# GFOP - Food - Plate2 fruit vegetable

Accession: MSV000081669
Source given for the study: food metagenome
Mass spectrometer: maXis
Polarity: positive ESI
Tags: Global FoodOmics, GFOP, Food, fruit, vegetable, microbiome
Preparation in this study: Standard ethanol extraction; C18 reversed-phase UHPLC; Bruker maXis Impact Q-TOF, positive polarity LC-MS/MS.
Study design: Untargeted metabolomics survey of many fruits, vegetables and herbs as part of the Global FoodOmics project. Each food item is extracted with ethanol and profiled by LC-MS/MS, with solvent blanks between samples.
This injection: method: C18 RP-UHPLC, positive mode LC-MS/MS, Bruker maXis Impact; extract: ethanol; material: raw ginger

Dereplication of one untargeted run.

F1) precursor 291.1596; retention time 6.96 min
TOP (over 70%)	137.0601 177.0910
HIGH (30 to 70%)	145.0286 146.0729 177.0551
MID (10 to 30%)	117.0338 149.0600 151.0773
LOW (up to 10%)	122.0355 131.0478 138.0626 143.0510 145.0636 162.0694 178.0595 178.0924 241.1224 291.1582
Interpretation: Ion C17H23O4+, likely [M+H]+ of C17H22O4; structure open. Confidence 0.87.
Annotated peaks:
  117.0338 C8H5O+ loss of C9H18O3
  145.0286 C9H5O2+ loss of C8H18O2
  146.0729 C10H10O+•
  149.0600 C9H9O2+ loss of C8H14O2
  177.0551 C10H9O3+ loss of C7H14O
  177.0910 C11H13O2+ loss of C6H10O2
  241.1224 C16H17O2+ loss of CH6O2
  291.1582 C17H23O4+ (precursor)
Possible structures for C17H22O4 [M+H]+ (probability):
  [6]-Dehydrogingerdione, CCCCCC(=O)CC(=O)C=Cc1ccc(O)c(OC)c1: 0.44
  COc1cc(C=CC(=O)CC(=O)CC(C)(C)C)ccc1O: 0.05
  none of these: 0.51

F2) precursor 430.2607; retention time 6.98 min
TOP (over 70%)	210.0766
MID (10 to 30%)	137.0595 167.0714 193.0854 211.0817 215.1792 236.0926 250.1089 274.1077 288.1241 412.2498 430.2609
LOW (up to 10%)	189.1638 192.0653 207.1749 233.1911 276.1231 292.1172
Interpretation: Composition C25H36NO5+; not identified further. Confidence 1.00.
Annotated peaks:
  167.0714 C9H11O3+
  189.1638 C14H21+
  192.0653 C10H10NO3+
  207.1749 C14H23O+
  210.0766 C10H12NO4+
  215.1792 C16H23+
  233.1911 C16H25O+ loss of C9H11NO4
  236.0926 C12H14NO4+ loss of C13H22O
  250.1089 C13H16NO4+ loss of C12H20O
  274.1077 C15H16NO4+ loss of C10H20O
  276.1231 C15H18NO4+ loss of C10H18O
  288.1241 C16H18NO4+ loss of C9H18O
  412.2498 C25H34NO4+ loss of H2O
  430.2609 C25H36NO5+ (precursor)

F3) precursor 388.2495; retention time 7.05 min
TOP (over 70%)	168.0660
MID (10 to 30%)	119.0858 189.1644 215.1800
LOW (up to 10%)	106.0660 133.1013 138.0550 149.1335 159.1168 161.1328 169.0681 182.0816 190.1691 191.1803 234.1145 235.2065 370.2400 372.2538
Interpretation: Ion C23H34NO4+, likely [M+H]+ of C23H33NO4; structure open. Confidence 0.82.
Annotated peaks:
  106.0660 C7H8N+
  119.0858 C9H11+
  133.1013 C10H13+
  138.0550 C7H8NO2+
  168.0660 C8H10NO3+
  182.0816 C9H12NO3+
  189.1644 C14H21+ loss of C9H13NO4
  191.1803 C14H23+ loss of C9H11NO4
  215.1800 C16H23+ loss of C7H11NO4
  235.2065 C16H27O+ loss of C7H7NO3
  370.2400 C23H32NO3+ loss of H2O
Possible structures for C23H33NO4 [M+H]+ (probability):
  CJ-21, CC=CC1C(C)=CC2CC(C)CCC2C1(C)C(O)=C1C(=O)C(CO)N(C)C1=O: 0.20
  CC=CC1C(C)=CC2CCC(C)CC2C1(C)C(O)=C1C(=O)C(CO)N(C)C1=O: 0.17
  Cissetin, CC=CC1C=CC2CC(C)CCC2C1(C)C(O)=C1C(=O)C(C(C)O)N(C)C1=O: 0.06
  none of these: 0.57

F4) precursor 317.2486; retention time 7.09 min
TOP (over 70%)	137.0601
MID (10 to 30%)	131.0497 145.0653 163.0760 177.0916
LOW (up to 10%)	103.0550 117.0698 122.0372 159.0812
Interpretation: Composition C21H33O2+; not identified further. Confidence 1.00.
Annotated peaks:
  103.0550 C8H7+
  131.0497 C9H7O+ loss of C12H26O
  145.0653 C10H9O+ loss of C11H24O
  163.0760 C10H11O2+ loss of C11H22
  177.0916 C11H13O2+ loss of C10H20
Possible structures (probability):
  CCCCCCCCCC=CC(O)CCc1ccc(O)c(OC)c1 as [M+H-H2O]+ (in silico): 0.06
  1-(4-hydroxy-3-methoxyphenyl)tetradecane-3,5-diol, CCCCCCCCCC(O)CC(O)CCc1ccc(O)c(OC)c1 as [M+H-2H2O]+: 0.05
  none of these: 0.89

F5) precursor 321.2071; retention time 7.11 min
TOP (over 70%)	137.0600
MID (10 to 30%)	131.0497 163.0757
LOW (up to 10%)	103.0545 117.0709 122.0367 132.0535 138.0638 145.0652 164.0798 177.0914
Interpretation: Composition C19H29O4+; not identified further. Confidence 1.00.
Annotated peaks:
  103.0545 C8H7+
  131.0497 C9H7O+ loss of C10H22O3
  145.0652 C10H9O+ loss of C9H20O3
  163.0757 C10H11O2+ loss of C9H18O2
  177.0914 C11H13O2+ loss of C8H16O2

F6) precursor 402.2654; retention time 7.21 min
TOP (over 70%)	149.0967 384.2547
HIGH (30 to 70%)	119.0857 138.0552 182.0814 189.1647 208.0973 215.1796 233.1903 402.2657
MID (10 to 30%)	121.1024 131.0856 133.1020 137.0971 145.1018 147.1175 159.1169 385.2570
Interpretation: Ion C24H36NO4+, likely [M+H]+ of C24H35NO4; structure open. Confidence 0.84.
Annotated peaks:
  119.0857 C9H11+
  121.1024 C9H13+
  131.0856 C10H11+
  133.1020 C10H13+
  137.0971 C9H13O+
  138.0552 C7H8NO2+
  145.1018 C11H13+
  147.1175 C11H15+
  149.0967 C10H13O+
  159.1169 C12H15+
  182.0814 C9H12NO3+
  189.1647 C14H21+
  208.0973 C11H14NO3+ loss of C13H22O
  215.1796 C16H23+ loss of C8H13NO4
  233.1903 C16H25O+ loss of C8H11NO3
  384.2547 C24H34NO3+ loss of H2O
  402.2657 C24H36NO4+ (precursor)
Possible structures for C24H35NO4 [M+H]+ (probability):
  CCCC=CC1C=CC2CC(C)CCC2C1(C)C(O)=C1C(=O)NC(C(C)O)C1=O: 0.16
  CC=CC1C(C)=CC2CC(C)CCC2C1(C)C(O)=C1C(=O)C(C(C)O)N(C)C1=O: 0.07
  CC=CC1C(C)=CC2CC(C)CCC2C1(C)CC(O)=C1C(=O)C(CO)N(C)C1=O: 0.05
  none of these: 0.72

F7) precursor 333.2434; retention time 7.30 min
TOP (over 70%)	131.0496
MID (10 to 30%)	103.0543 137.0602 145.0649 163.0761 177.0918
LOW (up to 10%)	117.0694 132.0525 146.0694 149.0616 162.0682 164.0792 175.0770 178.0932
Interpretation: Composition C21H33O3+; not identified further. Likely class: Phenols. Confidence 1.00.
Annotated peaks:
  103.0543 C8H7+
  117.0694 C9H9+
  131.0496 C9H7O+
  145.0649 C10H9O+ loss of C11H24O2
  163.0761 C10H11O2+ loss of C11H22O
  177.0918 C11H13O2+ loss of C10H20O

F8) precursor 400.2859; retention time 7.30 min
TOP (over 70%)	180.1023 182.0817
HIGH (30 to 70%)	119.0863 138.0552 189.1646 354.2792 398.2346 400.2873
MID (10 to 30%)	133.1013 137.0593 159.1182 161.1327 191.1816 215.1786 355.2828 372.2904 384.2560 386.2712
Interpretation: Ion C25H38NO3+, likely [M+H]+ of C25H37NO3; structure open. Confidence 0.72.
Annotated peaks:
  119.0863 C9H11+
  133.1013 C10H13+
  138.0552 C7H8NO2+
  159.1182 C12H15+
  161.1327 C12H17+
  180.1023 C10H14NO2+
  182.0817 C9H12NO3+
  189.1646 C14H21+
  354.2792 C24H36NO+ loss of CH2O2
  372.2904 C24H38NO2+ loss of CO
  384.2560 C24H34NO3+ loss of CH4
  386.2712 C24H36NO3+ loss of CH2
  400.2873 C25H38NO3+ (precursor)
Possible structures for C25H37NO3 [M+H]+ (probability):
  Trichobotrysin D, CC=C(C)C1C(C)=CC2CCCC(C)C2C1C(O)=C1C(=O)C(C(C)C)N(C)C1=O: 0.18
  CC1=CCCC2C1(C)CCC(C)C2(C)CC1=CC(=O)C(NCC(C)CO)=CC1=O (in silico): 0.05
  none of these: 0.77

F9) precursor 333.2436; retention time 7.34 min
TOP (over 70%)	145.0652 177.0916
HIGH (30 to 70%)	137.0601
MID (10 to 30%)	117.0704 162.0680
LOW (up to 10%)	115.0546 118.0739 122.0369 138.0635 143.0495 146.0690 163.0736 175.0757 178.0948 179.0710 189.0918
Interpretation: Composition C21H33O3+; not identified further. Likely class: Phenols. Confidence 1.00.
Annotated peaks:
  117.0704 C9H9+
  143.0495 C10H7O+ loss of C11H26O2
  145.0652 C10H9O+ loss of C11H24O2
  162.0680 C10H10O2+•
  175.0757 C11H11O2+ loss of C10H22O
  177.0916 C11H13O2+ loss of C10H20O
  189.0918 C12H13O2+ loss of C9H20O

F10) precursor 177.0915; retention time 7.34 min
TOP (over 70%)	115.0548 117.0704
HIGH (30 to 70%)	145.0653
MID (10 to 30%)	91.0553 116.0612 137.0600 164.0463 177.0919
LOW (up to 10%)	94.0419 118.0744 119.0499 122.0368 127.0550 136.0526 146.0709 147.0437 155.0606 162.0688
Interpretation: Composition C11H13O2+; not identified further. Confidence 1.00. Co-elutes with F7, which gives this ion as a fragment: possibly formed in the source.
Annotated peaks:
  91.0553 C7H7+ loss of C4H6O2
  115.0548 C9H7+ loss of C2H6O2
  117.0704 C9H9+ loss of C2H4O2
  119.0499 C8H7O+ loss of C3H6O
  145.0653 C10H9O+ loss of CH4O
  147.0437 C9H7O2+ loss of C2H6
  177.0919 C11H13O2+ (precursor)

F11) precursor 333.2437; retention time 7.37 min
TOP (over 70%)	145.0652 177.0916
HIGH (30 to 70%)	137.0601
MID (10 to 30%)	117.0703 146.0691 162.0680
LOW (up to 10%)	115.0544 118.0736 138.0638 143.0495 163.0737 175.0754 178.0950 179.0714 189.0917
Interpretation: Composition C21H33O3+; not identified further. Likely class: Phenols. Confidence 1.00.
Annotated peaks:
  117.0703 C9H9+
  143.0495 C10H7O+ loss of C11H26O2
  145.0652 C10H9O+ loss of C11H24O2
  162.0680 C10H10O2+•
  175.0754 C11H11O2+ loss of C10H22O
  177.0916 C11H13O2+ loss of C10H20O

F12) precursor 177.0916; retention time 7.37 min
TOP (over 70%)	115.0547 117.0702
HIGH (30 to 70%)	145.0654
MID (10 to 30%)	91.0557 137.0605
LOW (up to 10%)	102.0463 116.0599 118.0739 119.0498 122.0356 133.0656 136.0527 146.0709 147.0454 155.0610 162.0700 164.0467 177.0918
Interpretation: Composition C11H13O2+; not identified further. Confidence 1.00.
Annotated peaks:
  115.0547 C9H7+ loss of C2H6O2
  117.0702 C9H9+ loss of C2H4O2
  119.0498 C8H7O+ loss of C3H6O
  145.0654 C10H9O+ loss of CH4O
  147.0454 C9H7O2+ loss of C2H6
  177.0918 C11H13O2+ (precursor)
Possible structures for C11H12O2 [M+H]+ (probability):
  4-buta-1,3-dienyl-2-methoxyphenol, C=CC=Cc1ccc(O)c(OC)c1: 0.11
  none of these: 0.89

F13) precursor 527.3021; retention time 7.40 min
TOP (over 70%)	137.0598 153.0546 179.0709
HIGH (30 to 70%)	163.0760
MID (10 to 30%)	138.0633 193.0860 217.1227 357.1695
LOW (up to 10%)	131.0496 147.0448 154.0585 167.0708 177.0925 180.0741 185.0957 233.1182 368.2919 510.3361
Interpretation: Composition C31H43O7+; not identified further. Confidence 0.95.
Annotated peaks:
  131.0496 C9H7O+
  147.0448 C9H7O2+
  153.0546 C8H9O3+
  163.0760 C10H11O2+
  167.0708 C9H11O3+
  179.0709 C10H11O3+
  185.0957 C13H13O+
  193.0860 C11H13O3+
  217.1227 C14H17O2+
  233.1182 C14H17O3+
  357.1695 C21H25O5+ loss of C10H18O2

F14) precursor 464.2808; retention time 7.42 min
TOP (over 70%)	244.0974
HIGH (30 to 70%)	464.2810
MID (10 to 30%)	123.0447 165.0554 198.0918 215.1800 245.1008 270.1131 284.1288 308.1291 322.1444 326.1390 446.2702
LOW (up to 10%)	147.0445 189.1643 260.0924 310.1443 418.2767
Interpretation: Tentative composition C29H38NO4+. Confidence 0.79.
Annotated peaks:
  123.0447 C7H7O2+
  147.0445 C9H7O2+
  165.0554 C9H9O3+
  189.1643 C14H21+
  198.0918 C13H12NO+
  215.1800 C16H23+
  244.0974 C14H14NO3+
  260.0924 C14H14NO4+
  270.1131 C16H16NO3+ loss of C13H22O
  284.1288 C17H18NO3+ loss of C12H20O
  308.1291 C19H18NO3+ loss of C10H20O
  310.1443 C19H20NO3+ loss of C10H18O
  322.1444 C20H20NO3+ loss of C9H18O
  326.1390 C19H20NO4+ loss of C10H18
  418.2767 C28H36NO2+ loss of CH2O2
  446.2702 C29H36NO3+ loss of H2O
  464.2810 C29H38NO4+ (precursor)

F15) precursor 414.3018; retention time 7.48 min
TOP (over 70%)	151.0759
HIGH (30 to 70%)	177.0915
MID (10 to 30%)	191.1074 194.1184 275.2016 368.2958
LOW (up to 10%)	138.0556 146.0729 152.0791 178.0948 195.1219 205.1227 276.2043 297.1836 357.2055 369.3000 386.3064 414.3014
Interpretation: Tentative composition C26H40NO3+. Confidence 0.89.
Annotated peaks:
  151.0759 C9H11O2+
  177.0915 C11H13O2+
  191.1074 C12H15O2+
  194.1184 C11H16NO2+
  275.2016 C18H27O2+ loss of C8H13NO
  368.2958 C25H38NO+ loss of CH2O2
  414.3014 C26H40NO3+ (precursor)

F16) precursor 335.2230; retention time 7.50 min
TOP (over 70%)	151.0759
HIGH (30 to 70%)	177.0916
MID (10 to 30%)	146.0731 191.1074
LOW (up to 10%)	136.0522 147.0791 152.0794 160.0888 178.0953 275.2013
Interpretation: Composition C20H31O4+; not identified further. Confidence 1.00.
Annotated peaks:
  146.0731 C10H10O+•
  151.0759 C9H11O2+ loss of C11H20O2
  177.0916 C11H13O2+ loss of C9H18O2
  191.1074 C12H15O2+ loss of C8H16O2

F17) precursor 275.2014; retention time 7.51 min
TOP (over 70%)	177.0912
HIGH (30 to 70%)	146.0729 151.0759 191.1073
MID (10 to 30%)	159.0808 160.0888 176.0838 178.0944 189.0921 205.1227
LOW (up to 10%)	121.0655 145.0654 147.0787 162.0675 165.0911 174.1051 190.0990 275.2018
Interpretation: Composition C18H27O2+; not identified further. Confidence 0.99.
Annotated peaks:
  121.0655 C8H9O+ loss of C10H18O
  145.0654 C10H9O+ loss of C8H18O
  146.0729 C10H10O+•
  151.0759 C9H11O2+ loss of C9H16
  159.0808 C11H11O+ loss of C7H16O
  160.0888 C11H12O+•
  165.0911 C10H13O2+ loss of C8H14
  176.0838 C11H12O2+•
  177.0912 C11H13O2+ loss of C7H14
  189.0921 C12H13O2+ loss of C6H14
  191.1073 C12H15O2+ loss of C6H12
  205.1227 C13H17O2+ loss of C5H10
  275.2018 C18H27O2+ (precursor)
Possible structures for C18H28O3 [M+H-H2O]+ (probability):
  CCCCCCCC(O)C=Cc1ccc(OC)c(OC)c1 (in silico): 0.10
  none of these: 0.90

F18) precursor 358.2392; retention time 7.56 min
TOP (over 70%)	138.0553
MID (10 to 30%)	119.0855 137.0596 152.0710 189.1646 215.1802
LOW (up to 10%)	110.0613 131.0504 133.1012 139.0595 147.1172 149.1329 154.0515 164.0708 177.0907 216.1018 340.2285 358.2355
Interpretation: Ion C22H32NO3+, likely [M+H]+ of C22H31NO3; structure open. Confidence 0.85.
Annotated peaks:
  110.0613 C6H8NO+
  119.0855 C9H11+
  131.0504 C9H7O+
  133.1012 C10H13+
  138.0553 C7H8NO2+
  147.1172 C11H15+
  149.1329 C11H17+
  152.0710 C8H10NO2+
  164.0708 C9H10NO2+ loss of C13H22O
  177.0907 C11H13O2+ loss of C11H19NO
  189.1646 C14H21+ loss of C8H11NO3
  215.1802 C16H23+ loss of C6H9NO3
  216.1018 C13H14NO2+ loss of C9H18O
  340.2285 C22H30NO2+ loss of H2O
  358.2355 C22H32NO3+ (precursor)

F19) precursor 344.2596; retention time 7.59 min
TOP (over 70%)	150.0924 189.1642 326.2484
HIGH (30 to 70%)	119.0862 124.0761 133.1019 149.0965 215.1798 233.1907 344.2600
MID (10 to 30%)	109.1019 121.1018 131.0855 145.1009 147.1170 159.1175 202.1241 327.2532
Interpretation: Composition C22H34NO2+; not identified further. Confidence 0.99.
Annotated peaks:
  109.1019 C8H13+
  119.0862 C9H11+
  121.1018 C9H13+
  124.0761 C7H10NO+
  131.0855 C10H11+
  133.1019 C10H13+
  145.1009 C11H13+ loss of C11H21NO2
  147.1170 C11H15+ loss of C11H19NO2
  149.0965 C10H13O+ loss of C12H21NO
  150.0924 C9H12NO+ loss of C13H22O
  159.1175 C12H15+ loss of C10H19NO2
  189.1642 C14H21+ loss of C8H13NO2
  202.1241 C13H16NO+ loss of C9H18O
  215.1798 C16H23+ loss of C6H11NO2
  233.1907 C16H25O+ loss of C6H9NO
  326.2484 C22H32NO+ loss of H2O
  344.2600 C22H34NO2+ (precursor)

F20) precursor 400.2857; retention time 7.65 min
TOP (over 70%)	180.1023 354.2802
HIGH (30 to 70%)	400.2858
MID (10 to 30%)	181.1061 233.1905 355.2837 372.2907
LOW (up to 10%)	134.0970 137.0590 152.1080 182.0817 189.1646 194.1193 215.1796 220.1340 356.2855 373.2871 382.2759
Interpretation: Tentative composition C25H38NO3+. Confidence 0.83.
Annotated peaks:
  134.0970 C9H12N+
  180.1023 C10H14NO2+
  220.1340 C13H18NO2+ loss of C12H20O
  233.1905 C16H25O+ loss of C9H13NO2
  354.2802 C24H36NO+ loss of CH2O2
  372.2907 C24H38NO2+ loss of CO
  382.2759 C25H36NO2+ loss of H2O
  400.2858 C25H38NO3+ (precursor)

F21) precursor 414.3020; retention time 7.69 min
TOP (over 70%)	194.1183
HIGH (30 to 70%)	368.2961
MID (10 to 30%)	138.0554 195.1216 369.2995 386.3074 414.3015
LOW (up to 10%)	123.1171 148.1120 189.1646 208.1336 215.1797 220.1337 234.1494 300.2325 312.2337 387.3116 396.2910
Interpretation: Composition C26H40NO3+; not identified further. Confidence 0.99.
Annotated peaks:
  138.0554 C7H8NO2+
  194.1183 C11H16NO2+
  208.1336 C12H18NO2+
  300.2325 C20H30NO+ loss of C6H10O2
  368.2961 C25H38NO+ loss of CH2O2
  386.3074 C25H40NO2+ loss of CO
  396.2910 C26H38NO2+ loss of H2O
  414.3015 C26H40NO3+ (precursor)

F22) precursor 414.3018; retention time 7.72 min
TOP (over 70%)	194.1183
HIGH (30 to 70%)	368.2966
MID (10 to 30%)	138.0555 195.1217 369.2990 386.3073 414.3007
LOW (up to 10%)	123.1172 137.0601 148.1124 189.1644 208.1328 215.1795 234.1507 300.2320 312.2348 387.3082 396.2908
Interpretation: Composition C26H40NO3+; not identified further. Confidence 0.99.
Annotated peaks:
  138.0555 C7H8NO2+
  148.1124 C10H14N+
  194.1183 C11H16NO2+
  208.1328 C12H18NO2+
  300.2320 C20H30NO+ loss of C6H10O2
  368.2966 C25H38NO+ loss of CH2O2
  386.3073 C25H40NO2+ loss of CO
  396.2908 C26H38NO2+ loss of H2O
  414.3007 C26H40NO3+ (precursor)

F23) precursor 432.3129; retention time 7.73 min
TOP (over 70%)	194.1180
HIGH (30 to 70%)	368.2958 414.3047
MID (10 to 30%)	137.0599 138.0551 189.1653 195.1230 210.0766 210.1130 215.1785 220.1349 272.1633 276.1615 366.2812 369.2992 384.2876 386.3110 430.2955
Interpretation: Ion C26H42NO4+, likely [M+H]+ of C26H41NO4; structure open. Confidence 0.90.
Annotated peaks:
  138.0551 C7H8NO2+
  194.1180 C11H16NO2+
  210.0766 C10H12NO4+
  210.1130 C11H16NO3+
  366.2812 C25H36NO+ loss of CH6O3
  368.2958 C25H38NO+ loss of CH2O2 + H2O

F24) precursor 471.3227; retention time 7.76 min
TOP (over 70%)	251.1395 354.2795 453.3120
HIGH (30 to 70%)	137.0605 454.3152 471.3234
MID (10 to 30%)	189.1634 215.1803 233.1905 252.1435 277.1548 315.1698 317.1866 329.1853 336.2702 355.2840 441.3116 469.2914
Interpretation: Best formula C28H42N2O4 as [M+H]+; not identified further.
Annotated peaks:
  189.1634 C14H21+
  215.1803 C16H23+
  233.1905 C16H25O+
  251.1395 C13H19N2O3+
  277.1548 C15H21N2O3+ loss of C13H22O
  315.1698 C18H23N2O3+ loss of C10H20O
  317.1866 C18H25N2O3+ loss of C10H18O
  336.2702 C24H34N+ loss of C4H9NO4
  354.2795 C24H36NO+ loss of C4H7NO3
  441.3116 C27H41N2O3+ loss of CH2O
  453.3120 C28H41N2O3+ loss of H2O
  471.3234 C28H43N2O4+ (precursor)

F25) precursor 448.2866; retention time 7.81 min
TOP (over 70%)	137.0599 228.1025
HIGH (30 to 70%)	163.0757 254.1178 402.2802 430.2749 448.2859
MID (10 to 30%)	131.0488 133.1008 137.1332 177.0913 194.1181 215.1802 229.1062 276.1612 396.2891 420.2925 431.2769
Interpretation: Tentative composition C29H38NO3+. Confidence 0.65.
Annotated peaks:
  131.0488 C9H7O+
  133.1008 C10H13+
  137.1332 C10H17+
  163.0757 C10H11O2+
  177.0913 C11H13O2+
  194.1181 C11H16NO2+
  215.1802 C16H23+
  228.1025 C14H14NO2+
  254.1178 C16H16NO2+ loss of C13H22O
  276.1612 C16H22NO3+ loss of C13H16
  402.2802 C28H36NO+ loss of CH2O2
  420.2925 C28H38NO2+ loss of CO
  430.2749 C29H36NO2+ loss of H2O
  448.2859 C29H38NO3+ (precursor)

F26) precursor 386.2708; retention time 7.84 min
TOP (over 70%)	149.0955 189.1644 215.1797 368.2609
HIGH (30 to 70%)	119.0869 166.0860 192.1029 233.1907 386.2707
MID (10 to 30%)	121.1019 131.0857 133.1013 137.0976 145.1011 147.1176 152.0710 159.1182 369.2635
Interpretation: Composition C24H36NO3+; not identified further. Confidence 0.97.
Annotated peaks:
  119.0869 C9H11+
  121.1019 C9H13+
  131.0857 C10H11+
  133.1013 C10H13+
  145.1011 C11H13+
  147.1176 C11H15+
  152.0710 C8H10NO2+
  159.1182 C12H15+
  166.0860 C9H12NO2+
  189.1644 C14H21+ loss of C10H15NO3
  192.1029 C11H14NO2+ loss of C13H22O
  215.1797 C16H23+ loss of C8H13NO3
  233.1907 C16H25O+ loss of C8H11NO2
  368.2609 C24H34NO2+ loss of H2O
  386.2707 C24H36NO3+ (precursor)

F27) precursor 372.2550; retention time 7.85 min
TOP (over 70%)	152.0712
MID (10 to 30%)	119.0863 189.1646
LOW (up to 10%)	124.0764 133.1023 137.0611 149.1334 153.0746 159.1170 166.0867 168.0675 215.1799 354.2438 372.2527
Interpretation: Ion C23H34NO3+, likely [M+H]+ of C23H33NO3; structure open. Confidence 0.81.
Annotated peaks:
  119.0863 C9H11+
  124.0764 C7H10NO+
  152.0712 C8H10NO2+
  166.0867 C9H12NO2+
  189.1646 C14H21+ loss of C9H13NO3
  215.1799 C16H23+ loss of C7H11NO3
  372.2527 C23H34NO3+ (precursor)

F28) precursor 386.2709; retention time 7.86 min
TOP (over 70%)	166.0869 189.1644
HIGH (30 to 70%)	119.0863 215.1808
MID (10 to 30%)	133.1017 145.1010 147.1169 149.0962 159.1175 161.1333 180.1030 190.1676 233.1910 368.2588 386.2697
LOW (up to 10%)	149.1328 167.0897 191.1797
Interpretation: Composition C24H36NO3+; not identified further. Confidence 0.97.
Annotated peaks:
  119.0863 C9H11+
  133.1017 C10H13+
  145.1010 C11H13+
  147.1169 C11H15+
  149.0962 C10H13O+
  149.1328 C11H17+
  159.1175 C12H15+
  161.1333 C12H17+
  166.0869 C9H12NO2+
  180.1030 C10H14NO2+
  189.1644 C14H21+ loss of C10H15NO3
  191.1797 C14H23+ loss of C10H13NO3
  215.1808 C16H23+ loss of C8H13NO3
  233.1910 C16H25O+ loss of C8H11NO2
  368.2588 C24H34NO2+ loss of H2O
  386.2697 C24H36NO3+ (precursor)

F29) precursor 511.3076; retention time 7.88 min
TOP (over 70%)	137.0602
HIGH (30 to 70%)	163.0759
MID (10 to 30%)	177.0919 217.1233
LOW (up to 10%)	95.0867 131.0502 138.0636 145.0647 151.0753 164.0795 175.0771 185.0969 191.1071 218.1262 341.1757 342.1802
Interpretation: Composition C31H43O6+; not identified further. Likely class: Diarylheptanoids. Confidence 0.98.
Annotated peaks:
  131.0502 C9H7O+
  163.0759 C10H11O2+
  177.0919 C11H13O2+
  185.0969 C13H13O+
  217.1233 C14H17O2+
  341.1757 C21H25O4+ loss of C10H18O2
